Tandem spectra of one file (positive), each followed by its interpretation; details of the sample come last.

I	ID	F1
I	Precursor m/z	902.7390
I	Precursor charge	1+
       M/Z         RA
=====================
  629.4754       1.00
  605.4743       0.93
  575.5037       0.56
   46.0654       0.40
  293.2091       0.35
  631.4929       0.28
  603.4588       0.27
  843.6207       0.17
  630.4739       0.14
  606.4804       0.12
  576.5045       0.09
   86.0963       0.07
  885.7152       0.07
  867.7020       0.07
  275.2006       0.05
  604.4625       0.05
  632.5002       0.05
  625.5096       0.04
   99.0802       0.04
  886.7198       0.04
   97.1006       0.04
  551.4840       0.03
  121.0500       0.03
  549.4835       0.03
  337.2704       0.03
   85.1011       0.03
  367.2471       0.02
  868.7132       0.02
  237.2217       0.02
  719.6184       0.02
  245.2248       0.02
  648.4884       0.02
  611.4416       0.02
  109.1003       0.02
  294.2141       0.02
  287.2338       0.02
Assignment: The ion is C55H100NO8+. Class: Glycerolipids. Estimated probability 0.99. Elutes at 39.8 min.
Annotated peaks: 99.0802 C6H11O+ | 275.2006 C18H27O2+ | 293.2091 C18H29O3+ | 575.5037 C37H67O4+ | 603.4588 C37H63O6+ | 605.4743 C37H65O6+ | 629.4754 C39H65O6+ | 630.4739 C38H64NO6+ | 631.4929 C39H67O6+ | 867.7020 C55H95O7+ (loss of H2O + NH3) | 885.7152 C55H97O8+ (loss of NH3)

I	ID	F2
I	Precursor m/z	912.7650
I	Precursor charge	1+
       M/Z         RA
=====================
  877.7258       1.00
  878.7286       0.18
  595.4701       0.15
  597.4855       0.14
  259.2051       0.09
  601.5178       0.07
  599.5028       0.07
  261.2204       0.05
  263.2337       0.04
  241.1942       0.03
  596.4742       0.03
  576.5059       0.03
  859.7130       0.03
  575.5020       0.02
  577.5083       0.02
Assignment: [M+NH4]+ of C57H98O7. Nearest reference: TG 54:6;O; the fit is partial. Elutes at 40.1 min.
Annotated peaks: 241.1942 C18H25+ | 259.2051 C18H27O+ | 261.2204 C18H29O+ | 595.4701 C39H63O4+ | 597.4855 C39H65O4+ | 599.5028 C39H67O4+ | 601.5178 C39H69O4+ | 877.7258 C57H97O6+ (loss of H2O + NH3)

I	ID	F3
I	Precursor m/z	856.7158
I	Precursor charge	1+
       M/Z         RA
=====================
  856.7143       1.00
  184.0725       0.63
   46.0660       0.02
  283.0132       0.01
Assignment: ether phosphatidylcholine; PC O-42:2; C50H98NO7P; [M+H]+. Elutes at 40.2 min.
Annotated peaks: 184.0725 C5H15NO4P+ | 856.7143 C50H99NO7P+ precursor

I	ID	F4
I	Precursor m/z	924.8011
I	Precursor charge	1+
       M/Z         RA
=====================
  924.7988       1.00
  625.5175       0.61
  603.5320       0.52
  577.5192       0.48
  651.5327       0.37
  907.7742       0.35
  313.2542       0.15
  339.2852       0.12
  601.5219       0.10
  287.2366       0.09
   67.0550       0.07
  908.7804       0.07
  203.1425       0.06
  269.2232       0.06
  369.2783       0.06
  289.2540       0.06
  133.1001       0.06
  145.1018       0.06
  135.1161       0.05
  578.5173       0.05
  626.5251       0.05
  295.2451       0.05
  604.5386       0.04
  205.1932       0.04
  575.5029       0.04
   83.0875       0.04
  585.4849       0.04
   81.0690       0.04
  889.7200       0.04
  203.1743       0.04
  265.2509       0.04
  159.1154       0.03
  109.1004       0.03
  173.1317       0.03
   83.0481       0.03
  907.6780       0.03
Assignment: [M+NH4]+ of TG 56:6, C59H102O6 (rule-based lipid annotation). Elutes at 40.2 min.
Annotated peaks: 67.0550 C5H7+ | 81.0690 C6H9+ | 83.0481 C5H7O+ | 109.1004 C8H13+ | 133.1001 C10H13+ | 135.1161 C10H15+ | 145.1018 C11H13+ | 173.1317 C13H17+ | 203.1425 C14H19O+ | 265.2509 C18H33O+ | 287.2366 C20H31O+ | 369.2783 C25H37O2+ | 575.5029 C37H67O4+ | 577.5192 C37H69O4+ | 585.4849 C38H65O4+ | 601.5219 C39H69O4+ | 603.5320 C39H71O4+ | 625.5175 C41H69O4+ | 651.5327 C43H71O4+ | 907.7742 C59H103O6+ (loss of NH3) | 924.7988 C59H106NO6+ precursor

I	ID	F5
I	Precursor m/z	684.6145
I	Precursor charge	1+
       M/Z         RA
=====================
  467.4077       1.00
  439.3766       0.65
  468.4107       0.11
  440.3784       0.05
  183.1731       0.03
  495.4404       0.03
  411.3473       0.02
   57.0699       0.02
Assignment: [M+NH4]+ of TG 38:0, C41H78O6 (rule-based lipid annotation). Elutes at 40.3 min.
Annotated peaks: 439.3766 C27H51O4+ | 467.4077 C29H55O4+

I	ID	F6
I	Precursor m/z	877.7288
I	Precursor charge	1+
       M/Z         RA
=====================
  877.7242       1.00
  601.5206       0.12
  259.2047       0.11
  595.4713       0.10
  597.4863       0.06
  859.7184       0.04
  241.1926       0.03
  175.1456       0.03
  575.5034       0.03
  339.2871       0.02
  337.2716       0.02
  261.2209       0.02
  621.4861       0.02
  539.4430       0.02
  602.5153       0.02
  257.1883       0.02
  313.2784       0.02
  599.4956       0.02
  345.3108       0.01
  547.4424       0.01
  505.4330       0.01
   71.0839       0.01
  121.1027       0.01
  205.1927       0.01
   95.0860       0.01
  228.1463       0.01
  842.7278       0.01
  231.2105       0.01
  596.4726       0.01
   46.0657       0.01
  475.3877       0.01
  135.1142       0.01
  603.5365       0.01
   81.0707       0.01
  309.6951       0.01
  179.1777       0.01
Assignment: C57H97O6+; most likely C57H96O6 as [M+H]+. No structure assigned. Class: Glycerolipids. Estimated probability 0.92. Elutes at 40.8 min.
Annotated peaks: 81.0707 C6H9+ | 95.0860 C7H11+ | 231.2105 C17H27+ | 257.1883 C18H25O+ | 259.2047 C18H27O+ | 261.2209 C18H29O+ | 337.2716 C21H37O3+ | 339.2871 C21H39O3+ | 539.4430 C36H59O3+ | 575.5034 C37H67O4+ | 595.4713 C39H63O4+ | 597.4863 C39H65O4+ | 601.5206 C39H69O4+ | 603.5365 C39H71O4+ | 621.4861 C41H65O4+ | 859.7184 C57H95O5+ (loss of H2O) | 877.7242 C57H97O6+ precursor

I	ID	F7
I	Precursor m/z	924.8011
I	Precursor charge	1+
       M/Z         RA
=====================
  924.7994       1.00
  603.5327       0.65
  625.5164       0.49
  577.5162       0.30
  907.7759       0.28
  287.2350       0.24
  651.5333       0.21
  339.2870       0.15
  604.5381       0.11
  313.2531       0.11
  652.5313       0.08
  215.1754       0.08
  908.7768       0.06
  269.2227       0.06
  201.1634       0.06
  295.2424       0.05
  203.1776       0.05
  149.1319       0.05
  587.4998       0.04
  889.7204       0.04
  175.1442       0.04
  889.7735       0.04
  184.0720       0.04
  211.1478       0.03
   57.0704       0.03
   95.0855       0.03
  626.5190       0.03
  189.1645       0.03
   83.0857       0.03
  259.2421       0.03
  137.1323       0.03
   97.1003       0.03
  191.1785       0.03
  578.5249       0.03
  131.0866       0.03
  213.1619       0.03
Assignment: [M+NH4]+ of TG 56:6, C59H102O6 (rule-based lipid annotation). Elutes at 40.8 min.
Annotated peaks: 57.0704 C4H9+ | 83.0857 C6H11+ | 95.0855 C7H11+ | 97.1003 C7H13+ | 137.1323 C10H17+ | 149.1319 C11H17+ | 189.1645 C14H21+ | 191.1785 C14H23+ | 201.1634 C15H21+ | 211.1478 C16H19+ | 259.2421 C19H31+ | 287.2350 C20H31O+ | 295.2424 C22H31+ | 313.2531 C22H33O+ | 339.2870 C21H39O3+ | 577.5162 C37H69O4+ | 587.4998 C38H67O4+ | 603.5327 C39H71O4+ | 625.5164 C41H69O4+ | 651.5333 C43H71O4+ | 652.5313 C42H70NO4+ | 907.7759 C59H103O6+ (loss of NH3) | 924.7994 C59H106NO6+ precursor

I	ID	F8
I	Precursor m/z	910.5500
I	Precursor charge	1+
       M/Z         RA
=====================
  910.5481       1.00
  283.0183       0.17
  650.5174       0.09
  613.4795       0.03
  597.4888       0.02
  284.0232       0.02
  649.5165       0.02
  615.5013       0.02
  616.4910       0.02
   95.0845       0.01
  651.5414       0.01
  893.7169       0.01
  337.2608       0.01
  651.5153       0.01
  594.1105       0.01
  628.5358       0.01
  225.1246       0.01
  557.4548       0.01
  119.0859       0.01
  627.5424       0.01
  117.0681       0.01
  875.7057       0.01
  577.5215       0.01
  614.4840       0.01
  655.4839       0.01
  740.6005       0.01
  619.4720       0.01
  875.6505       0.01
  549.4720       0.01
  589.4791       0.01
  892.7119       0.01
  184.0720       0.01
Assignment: No annotation. Elutes at 41.6 min.

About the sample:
Organism or sample type: Homo sapiens
Acquired on: 6545 Q-TOF LC/MS
Study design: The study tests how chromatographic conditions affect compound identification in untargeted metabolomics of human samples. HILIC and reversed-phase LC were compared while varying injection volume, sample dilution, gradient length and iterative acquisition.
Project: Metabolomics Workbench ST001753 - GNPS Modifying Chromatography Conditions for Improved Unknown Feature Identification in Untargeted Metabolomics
Tags: GNPS
Repository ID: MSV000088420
